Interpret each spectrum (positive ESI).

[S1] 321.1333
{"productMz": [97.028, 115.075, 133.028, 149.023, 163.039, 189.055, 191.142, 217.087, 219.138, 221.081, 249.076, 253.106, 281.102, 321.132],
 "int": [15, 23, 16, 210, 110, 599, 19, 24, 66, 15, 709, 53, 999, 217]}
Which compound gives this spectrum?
The ion is C17H21O6+. Eluted at 17.9 min.
Peaks:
- 321.132: precursor
- 281.102: C14H17O6+ (C3H4 lost)
- 253.106: C13H17O5+ (C4H4O lost)
- 249.076: C13H13O5+ (C4H8O lost)
- 219.138: C14H19O2+
- 189.055: C11H9O3+
- 163.039: C9H7O3+
- 149.023: C8H5O3+

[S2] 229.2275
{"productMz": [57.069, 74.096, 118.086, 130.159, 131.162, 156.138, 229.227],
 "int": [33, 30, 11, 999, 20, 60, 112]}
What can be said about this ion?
Likely formula C13H28N2O ([M+H]+, ion C13H29N2O+). Eluted at 17.4 min.
Ranked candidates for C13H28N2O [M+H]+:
- 0.14 1,1,3-tributylurea, CCCCNC(=O)N(CCCC)CCCC
- 0.86 not listed
Peaks:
- 229.227: precursor
- 156.138: C9H18NO+ (C4H11N lost)
- 130.159: C8H20N+ (C5H9NO lost)

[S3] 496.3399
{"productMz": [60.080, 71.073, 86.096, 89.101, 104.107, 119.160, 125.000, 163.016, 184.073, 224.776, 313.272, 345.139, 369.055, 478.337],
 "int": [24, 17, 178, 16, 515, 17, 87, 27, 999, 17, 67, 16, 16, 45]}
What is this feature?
Level 3: LPC 16:0 | C24H50NO7P | [M+H]+. Eluted at 18.2 min.
Peaks:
- 184.073: C5H15NO4P+
- 125.000: C2H6O4P+
- 104.107: C5H14NO+
- 86.096: C5H12N+

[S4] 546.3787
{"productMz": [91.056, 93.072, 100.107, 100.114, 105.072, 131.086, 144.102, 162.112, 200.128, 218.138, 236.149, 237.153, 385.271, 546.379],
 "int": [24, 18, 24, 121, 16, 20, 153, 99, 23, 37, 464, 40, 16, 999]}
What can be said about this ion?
Lipid: LDGTS 22:6 (C32H51NO6, [M+H]+). Eluted at 16.8 min.
Peaks:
- 546.379: precursor
- 236.149: C10H22NO5+
- 218.138: C10H20NO4+
- 200.128: C10H18NO3+
- 162.112: C7H16NO3+
- 144.102: C7H14NO2+
- 131.086: C10H11+

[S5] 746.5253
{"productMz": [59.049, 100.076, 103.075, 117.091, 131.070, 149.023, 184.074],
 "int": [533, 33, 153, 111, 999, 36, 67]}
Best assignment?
Likely formula C36H72O14 ([M+NH4]+, ion C36H76NO14+). Likely class: Organooxygen compounds. Eluted at 17.7 min.
Ranked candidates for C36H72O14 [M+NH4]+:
- 0.16 CC(O)COC(C)COC(C)COC(C)COC(C)COC(C)COC(C)COC(C)COC(C)COC(C)COC(C)COCCC(=O)O
- 0.84 not listed
Peaks:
- 131.070: C6H11O3+
- 117.091: C6H13O2+
- 103.075: C5H11O2+
- 59.049: C3H7O+

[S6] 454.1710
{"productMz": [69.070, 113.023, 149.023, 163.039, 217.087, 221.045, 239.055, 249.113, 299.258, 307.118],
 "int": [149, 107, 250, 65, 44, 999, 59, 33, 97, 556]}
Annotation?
Likely formula C21H24O10 ([M+NH4]+, ion C21H28NO10+). Eluted at 17.3 min.
Peaks:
- 307.118: C16H19O6+
- 239.055: C11H11O6+
- 221.045: C11H9O5+
- 217.087: C13H13O3+
- 163.039: C9H7O3+
- 149.023: C8H5O3+
- 113.023: C5H5O3+
- 69.070: C5H9+

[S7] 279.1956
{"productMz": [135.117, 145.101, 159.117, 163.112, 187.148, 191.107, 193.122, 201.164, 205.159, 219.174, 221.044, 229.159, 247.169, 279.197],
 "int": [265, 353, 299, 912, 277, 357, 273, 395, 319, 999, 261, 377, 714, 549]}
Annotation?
The ion is C17H27O3+. Eluted at 18.0 min.
Peaks:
- 279.197: precursor
- 247.169: C16H23O2+ (CH4O lost)
- 229.159: C16H21O+ (CH6O2 lost)
- 219.174: C15H23O+ (C2H4O2 lost)
- 205.159: C14H21O+ (C3H6O2 lost)
- 201.164: C15H21+ (C2H6O3 lost)
- 193.122: C12H17O2+ (C5H10O lost)
- 191.107: C12H15O2+ (C5H12O lost)
- 187.148: C14H19+ (C3H8O3 lost)
- 163.112: C11H15O+
- 159.117: C12H15+
- 145.101: C11H13+
- 135.117: C10H15+

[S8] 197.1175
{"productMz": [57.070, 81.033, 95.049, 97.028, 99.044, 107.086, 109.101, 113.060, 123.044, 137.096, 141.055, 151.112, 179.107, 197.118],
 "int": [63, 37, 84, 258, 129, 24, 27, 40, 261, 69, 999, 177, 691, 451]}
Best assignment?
The ion is C11H17O3+. Eluted at 17.1 min.
Peaks:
- 197.118: precursor
- 179.107: C11H15O2+ (H2O lost)
- 151.112: C10H15O+ (CH2O2 lost)
- 141.055: C7H9O3+ (C4H8 lost)
- 137.096: C9H13O+ (C2H4O2 lost)
- 123.044: C7H7O2+ (C4H10O lost)
- 113.060: C6H9O2+ (C5H8O lost)
- 99.044: C5H7O2+ (C6H10O lost)
- 97.028: C5H5O2+
- 95.049: C6H7O+
- 57.070: C4H9+

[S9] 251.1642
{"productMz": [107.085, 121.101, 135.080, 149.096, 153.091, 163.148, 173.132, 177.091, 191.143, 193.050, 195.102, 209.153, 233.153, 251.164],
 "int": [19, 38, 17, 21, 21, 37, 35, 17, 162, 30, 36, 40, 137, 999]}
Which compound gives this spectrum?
The ion is C15H23O3+. Eluted at 17.6 min.
Peaks:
- 251.164: precursor
- 233.153: C15H21O2+ (H2O lost)
- 209.153: C13H21O2+ (C2H2O lost)
- 195.102: C11H15O3+ (C4H8 lost)
- 191.143: C13H19O+ (C2H4O2 lost)
- 177.091: C11H13O2+ (C4H10O lost)
- 173.132: C13H17+ (C2H6O3 lost)
- 163.148: C12H19+ (C3H4O3 lost)
- 153.091: C9H13O2+ (C6H10O lost)
- 149.096: C10H13O+
- 135.080: C9H11O+
- 121.101: C9H13+
- 107.085: C8H11+

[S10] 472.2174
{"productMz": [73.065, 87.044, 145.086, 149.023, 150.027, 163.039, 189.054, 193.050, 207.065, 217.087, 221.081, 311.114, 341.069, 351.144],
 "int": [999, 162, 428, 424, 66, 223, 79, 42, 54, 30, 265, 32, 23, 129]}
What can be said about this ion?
Likely formula C22H30O10 ([M+NH4]+, ion C22H34NO10+). Eluted at 17.6 min.
Peaks:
- 351.144: C18H23O7+
- 221.081: C12H13O4+
- 207.065: C11H11O4+
- 193.050: C10H9O4+
- 189.054: C11H9O3+
- 163.039: C9H7O3+
- 149.023: C8H5O3+
- 145.086: C7H13O3+
- 87.044: C4H7O2+
- 73.065: C4H9O+

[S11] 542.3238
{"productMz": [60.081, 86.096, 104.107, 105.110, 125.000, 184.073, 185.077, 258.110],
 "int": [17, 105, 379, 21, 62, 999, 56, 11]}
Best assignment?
Level 3: LPC 20:5 | C28H48NO7P | [M+H]+. Eluted at 17.2 min.
Peaks:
- 184.073: C5H15NO4P+
- 125.000: C2H6O4P+
- 104.107: C5H14NO+
- 86.096: C5H12N+

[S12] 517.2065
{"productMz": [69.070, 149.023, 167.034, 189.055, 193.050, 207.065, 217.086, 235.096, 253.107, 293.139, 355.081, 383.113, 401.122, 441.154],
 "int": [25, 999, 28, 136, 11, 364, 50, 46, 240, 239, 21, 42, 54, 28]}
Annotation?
The ion is C27H33O10+. Eluted at 16.7 min.
Peaks:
- 401.122: C21H21O8+
- 383.113: C21H19O7+
- 293.139: C16H21O5+
- 253.107: C13H17O5+
- 235.096: C13H15O4+
- 217.086: C13H13O3+
- 207.065: C11H11O4+
- 189.055: C11H9O3+
- 149.023: C8H5O3+

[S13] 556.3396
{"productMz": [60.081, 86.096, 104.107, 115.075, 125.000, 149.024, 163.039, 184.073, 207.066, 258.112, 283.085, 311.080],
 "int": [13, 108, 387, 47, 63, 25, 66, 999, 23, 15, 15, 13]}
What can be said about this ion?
Level 3: LPC 21:5 | C29H50NO7P | [M+H]+. Eluted at 17.8 min.
Peaks:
- 184.073: C5H15NO4P+
- 163.039: C9H7O3+
- 125.000: C2H6O4P+
- 115.075: C6H11O2+
- 104.107: C5H14NO+
- 86.096: C5H12N+

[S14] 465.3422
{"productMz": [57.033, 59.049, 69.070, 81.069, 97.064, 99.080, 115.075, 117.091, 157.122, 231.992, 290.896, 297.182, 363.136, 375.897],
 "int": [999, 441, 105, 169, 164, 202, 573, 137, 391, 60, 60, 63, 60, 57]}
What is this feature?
Likely formula C24H48O8 ([M+H]+, ion C24H49O8+). Likely class: Organooxygen compounds. Eluted at 16.8 min.
Ranked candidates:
- 0.16 C=CCOCC(C)OCC(C)OCC(C)OCC(C)OCC(C)OCC(C)OCC(C)O as [M+H]+ (in silico)
- 0.10 PPG (8), CC(O)COC(C)COC(C)COC(C)COC(C)COC(C)COC(C)COC(C)CO as [M+H-H2O]+
- 0.74 not listed
Peaks:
- 157.122: C9H17O2+
- 117.091: C6H13O2+
- 115.075: C6H11O2+
- 99.080: C6H11O+
- 97.064: C6H9O+
- 81.069: C6H9+
- 69.070: C5H9+
- 59.049: C3H7O+
- 57.033: C3H5O+

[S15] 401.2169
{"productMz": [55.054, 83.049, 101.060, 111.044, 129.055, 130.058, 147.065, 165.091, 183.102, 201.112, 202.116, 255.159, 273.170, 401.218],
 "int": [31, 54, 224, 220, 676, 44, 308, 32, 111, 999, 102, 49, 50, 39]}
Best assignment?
The ion is C20H33O8+. Likely class: Carboxylic acids and derivatives. Eluted at 16.6 min.
Peaks:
- 401.218: precursor
- 273.170: C14H25O5+
- 255.159: C14H23O4+
- 201.112: C10H17O4+
- 183.102: C10H15O3+
- 147.065: C6H11O4+
- 129.055: C6H9O3+
- 111.044: C6H7O2+
- 101.060: C5H9O2+
- 83.049: C5H7O+

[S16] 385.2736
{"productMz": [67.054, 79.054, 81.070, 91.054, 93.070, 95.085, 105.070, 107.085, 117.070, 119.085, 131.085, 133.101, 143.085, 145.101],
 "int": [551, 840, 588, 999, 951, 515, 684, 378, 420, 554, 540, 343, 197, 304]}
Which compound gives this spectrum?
The ion is C25H37O3+. Possibly formed in the source. Eluted at 17.7 min.
Peaks:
- 145.101: C11H13+
- 143.085: C11H11+
- 133.101: C10H13+
- 131.085: C10H11+
- 119.085: C9H11+
- 117.070: C9H9+
- 107.085: C8H11+
- 105.070: C8H9+
- 95.085: C7H11+
- 93.070: C7H9+
- 91.054: C7H7+
- 81.070: C6H9+
- 79.054: C6H7+
- 67.054: C5H7+

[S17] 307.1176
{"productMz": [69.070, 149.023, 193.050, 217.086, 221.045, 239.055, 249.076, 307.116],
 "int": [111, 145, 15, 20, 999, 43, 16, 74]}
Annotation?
The ion is C16H19O6+. Eluted at 17.3 min.
Peaks:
- 307.116: precursor
- 239.055: C11H11O6+ (C5H8 lost)
- 221.045: C11H9O5+ (C5H10O lost)
- 149.023: C8H5O3+
- 69.070: C5H9+

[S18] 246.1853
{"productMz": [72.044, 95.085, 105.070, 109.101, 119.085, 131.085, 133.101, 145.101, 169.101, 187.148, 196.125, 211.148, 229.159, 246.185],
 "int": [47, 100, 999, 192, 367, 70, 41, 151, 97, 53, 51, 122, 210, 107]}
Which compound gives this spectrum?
The ion is C16H24NO+. Eluted at 16.6 min.
Peaks:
- 246.185: precursor
- 229.159: C16H21O+ (NH3 lost)
- 211.148: C16H19+ (H2O + NH3 lost)
- 187.148: C14H19+ (C2H5NO lost)
- 169.101: C13H13+ (C3H11NO lost)
- 145.101: C11H13+
- 133.101: C10H13+
- 131.085: C10H11+
- 119.085: C9H11+
- 109.101: C8H13+
- 105.070: C8H9+
- 95.085: C7H11+
- 72.044: C3H6NO+

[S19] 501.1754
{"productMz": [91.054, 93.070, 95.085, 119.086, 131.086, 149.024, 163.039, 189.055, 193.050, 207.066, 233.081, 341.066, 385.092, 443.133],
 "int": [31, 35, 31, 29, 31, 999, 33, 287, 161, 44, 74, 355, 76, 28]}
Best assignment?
Best ion formula, uncertain: C26H29O10+. Eluted at 16.8 min.
Peaks:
- 385.092: C20H17O8+
- 341.066: C18H13O7+
- 233.081: C13H13O4+
- 207.066: C11H11O4+
- 193.050: C10H9O4+
- 189.055: C11H9O3+
- 149.024: C8H5O3+

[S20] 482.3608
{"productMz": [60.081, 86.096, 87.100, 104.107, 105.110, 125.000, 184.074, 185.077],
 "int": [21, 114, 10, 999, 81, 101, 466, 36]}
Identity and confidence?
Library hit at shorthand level: LPC O-16:0 | C24H52NO6P | [M+H]+. Belongs to ether lysophosphatidylcholine. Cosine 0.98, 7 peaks. Eluted at 18.5 min.
Peaks:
- 184.074: C5H15NO4P+
- 125.000: C2H6O4P+
- 104.107: C5H14NO+
- 86.096: C5H12N+
- 60.081: C3H10N+

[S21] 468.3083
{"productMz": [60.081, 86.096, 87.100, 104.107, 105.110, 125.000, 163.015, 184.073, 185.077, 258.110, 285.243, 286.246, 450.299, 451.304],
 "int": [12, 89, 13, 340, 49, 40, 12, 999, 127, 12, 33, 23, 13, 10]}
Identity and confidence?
Lipid: LPC 14:0 (C22H46NO7P, [M+H]+). Eluted at 16.7 min.
Peaks:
- 184.073: C5H15NO4P+
- 125.000: C2H6O4P+
- 104.107: C5H14NO+
- 86.096: C5H12N+

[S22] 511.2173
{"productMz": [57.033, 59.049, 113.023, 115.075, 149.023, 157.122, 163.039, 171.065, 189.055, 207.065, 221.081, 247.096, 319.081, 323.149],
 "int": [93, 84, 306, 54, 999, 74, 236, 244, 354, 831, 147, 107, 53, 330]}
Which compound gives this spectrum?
The ion is C25H35O11+. Another ion of the same compound would help confirm this. Eluted at 16.8 min.
Peaks:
- 323.149: C17H23O6+
- 319.081: C16H15O7+
- 247.096: C14H15O4+
- 221.081: C12H13O4+
- 207.065: C11H11O4+
- 189.055: C11H9O3+
- 171.065: C8H11O4+
- 163.039: C9H7O3+
- 157.122: C9H17O2+
- 149.023: C8H5O3+
- 115.075: C6H11O2+
- 113.023: C5H5O3+
- 59.049: C3H7O+
- 57.033: C3H5O+

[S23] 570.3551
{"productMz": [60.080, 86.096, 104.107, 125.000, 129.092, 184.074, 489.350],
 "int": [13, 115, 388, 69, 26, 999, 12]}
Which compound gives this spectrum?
[M+H]+ of LPC 22:5, C30H52NO7P (rule-based lipid annotation). The chain is known only by its carbons and double bonds. Eluted at 18.5 min.
Peaks:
- 184.074: C5H15NO4P+
- 125.000: C2H6O4P+
- 104.107: C5H14NO+
- 86.096: C5H12N+

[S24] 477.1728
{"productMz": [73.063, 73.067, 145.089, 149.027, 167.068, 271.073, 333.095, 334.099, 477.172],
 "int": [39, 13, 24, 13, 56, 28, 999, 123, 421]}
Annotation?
The ion is C22H30NaO10+. Eluted at 17.6 min.
Peaks:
- 477.172: precursor
- 333.095: C15H18NaO7+
- 167.068: C7H12NaO3+

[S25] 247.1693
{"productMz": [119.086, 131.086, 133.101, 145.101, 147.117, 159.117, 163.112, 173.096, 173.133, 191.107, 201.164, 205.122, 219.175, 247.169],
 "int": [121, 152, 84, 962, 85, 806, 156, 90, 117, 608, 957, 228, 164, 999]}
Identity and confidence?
The ion is C16H23O2+. Eluted at 18.5 min.
Peaks:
- 247.169: precursor
- 219.175: C15H23O+ (CO lost)
- 205.122: C13H17O2+ (C3H6 lost)
- 201.164: C15H21+ (CH2O2 lost)
- 191.107: C12H15O2+ (C4H8 lost)
- 173.133: C13H17+ (C3H6O2 lost)
- 173.096: C12H13O+ (C4H10O lost)
- 163.112: C11H15O+ (C5H8O lost)
- 159.117: C12H15+ (C4H8O2 lost)
- 147.117: C11H15+
- 145.101: C11H13+
- 133.101: C10H13+
- 131.086: C10H11+
- 119.086: C9H11+

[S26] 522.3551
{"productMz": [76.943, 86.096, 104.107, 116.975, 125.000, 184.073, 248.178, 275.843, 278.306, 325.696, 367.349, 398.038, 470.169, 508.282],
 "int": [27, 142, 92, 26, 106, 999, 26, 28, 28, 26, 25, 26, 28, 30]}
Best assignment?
lysophosphatidylcholine; LPC 18:1; C26H52NO7P; [M+H]+. Eluted at 18.3 min.
Peaks:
- 184.073: C5H15NO4P+
- 125.000: C2H6O4P+
- 104.107: C5H14NO+
- 86.096: C5H12N+

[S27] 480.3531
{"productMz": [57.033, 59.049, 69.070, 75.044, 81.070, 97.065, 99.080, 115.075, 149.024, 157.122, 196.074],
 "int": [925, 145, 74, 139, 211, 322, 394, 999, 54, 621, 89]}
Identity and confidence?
Likely formula C24H46O8 ([M+NH4]+, ion C24H50NO8+). Eluted at 17.3 min.
Peaks:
- 157.122: C9H17O2+
- 149.024: C8H5O3+
- 115.075: C6H11O2+
- 99.080: C6H11O+
- 97.065: C6H9O+
- 81.070: C6H9+
- 75.044: C3H7O2+
- 69.070: C5H9+
- 59.049: C3H7O+
- 57.033: C3H5O+

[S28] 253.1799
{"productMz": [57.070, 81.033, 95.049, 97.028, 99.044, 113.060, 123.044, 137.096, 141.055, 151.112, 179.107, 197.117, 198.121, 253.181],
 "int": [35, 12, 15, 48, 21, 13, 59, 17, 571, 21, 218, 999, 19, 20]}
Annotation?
Likely formula C15H24O3 ([M+H]+, ion C15H25O3+). Eluted at 17.0 min.
Ranked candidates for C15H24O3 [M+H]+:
- 0.09 5,7-ditert-butyl-8-oxabicyclo[3.2.1]octane-3,6-dione, CC(C)(C)C1C(=O)C2(C(C)(C)C)CC(=O)CC1O2
- 0.04 CC(C)(C)CC(=O)C=CC=CC(=O)OC(C)(C)C (in silico)
- 0.87 not listed
Peaks:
- 253.181: precursor
- 197.117: C11H17O3+ (C4H8 lost)
- 179.107: C11H15O2+ (C4H10O lost)
- 141.055: C7H9O3+
- 123.044: C7H7O2+
- 97.028: C5H5O2+

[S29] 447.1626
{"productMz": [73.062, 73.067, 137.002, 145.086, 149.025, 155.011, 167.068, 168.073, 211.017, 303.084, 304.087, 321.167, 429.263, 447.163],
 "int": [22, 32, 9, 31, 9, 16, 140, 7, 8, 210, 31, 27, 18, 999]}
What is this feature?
The ion is C21H28NaO9+. Eluted at 18.1 min.
Peaks:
- 447.163: precursor
- 303.084: C14H16NaO6+
- 167.068: C7H12NaO3+
- 145.086: C7H13O3+

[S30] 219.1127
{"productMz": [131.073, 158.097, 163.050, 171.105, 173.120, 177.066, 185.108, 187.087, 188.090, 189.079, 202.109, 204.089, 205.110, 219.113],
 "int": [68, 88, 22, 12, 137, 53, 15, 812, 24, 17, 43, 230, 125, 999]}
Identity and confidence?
Likely formula C12H14N2O2 ([M+H]+, ion C12H15N2O2+). Eluted at 16.6 min.
Ranked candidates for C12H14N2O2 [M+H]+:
- 0.31 2,2,4-trimethyl-6-nitro-1H-quinoline, CC1=CC(C)(C)Nc2ccc([N+](=O)[O-])cc21
- 0.21 2,2,4-trimethyl-7-nitro-1H-quinoline, CC1=CC(C)(C)Nc2cc([N+](=O)[O-])ccc21
- 0.06 1,3,3-trimethyl-2-methylidene-5-nitroindole, C=C1N(C)c2ccc([N+](=O)[O-])cc2C1(C)C
- 0.42 not listed
Peaks:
- 219.113: precursor
- 204.089: C11H12N2O2+•
- 187.087: C11H11N2O+ (CH4O lost)
- 177.066: C9H9N2O2+ (C3H6 lost)
- 158.097: C11H12N+ (CH3NO2 lost)

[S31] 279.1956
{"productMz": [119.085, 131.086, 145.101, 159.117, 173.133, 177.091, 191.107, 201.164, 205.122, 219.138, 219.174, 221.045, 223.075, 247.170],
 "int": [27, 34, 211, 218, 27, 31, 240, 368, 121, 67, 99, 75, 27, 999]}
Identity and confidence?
The ion is C17H27O3+. Eluted at 18.5 min.
Peaks:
- 247.170: C16H23O2+ (CH4O lost)
- 219.174: C15H23O+ (C2H4O2 lost)
- 219.138: C14H19O2+ (C3H8O lost)
- 205.122: C13H17O2+ (C4H10O lost)
- 201.164: C15H21+ (C2H6O3 lost)
- 191.107: C12H15O2+ (C5H12O lost)
- 159.117: C12H15+
- 145.101: C11H13+

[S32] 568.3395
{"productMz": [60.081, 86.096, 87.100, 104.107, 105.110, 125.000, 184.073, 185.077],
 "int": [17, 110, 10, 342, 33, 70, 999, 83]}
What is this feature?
[M+H]+ of LPC 22:6, C30H50NO7P (rule-based lipid annotation). Eluted at 17.9 min.
Peaks:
- 184.073: C5H15NO4P+
- 125.000: C2H6O4P+
- 104.107: C5H14NO+
- 86.096: C5H12N+

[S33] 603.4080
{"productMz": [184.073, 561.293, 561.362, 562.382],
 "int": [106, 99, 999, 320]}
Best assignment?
The ion is C30H60NaO10+. Likely class: Organooxygen compounds. Another ion of the same compound would help confirm this. Eluted at 18.5 min.
Peaks:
- 561.362: C27H54NaO10+ (C3H6 lost)
- 184.073: C9H12O4+•

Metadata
Source given for the study: environmental samples
MS platform: Q Exactive
Preparation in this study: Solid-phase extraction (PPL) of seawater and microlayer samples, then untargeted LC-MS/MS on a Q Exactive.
Sample: extract: solid-phase extraction (PPL); setting: seaspray mesocosm; material: total organic matter
Study: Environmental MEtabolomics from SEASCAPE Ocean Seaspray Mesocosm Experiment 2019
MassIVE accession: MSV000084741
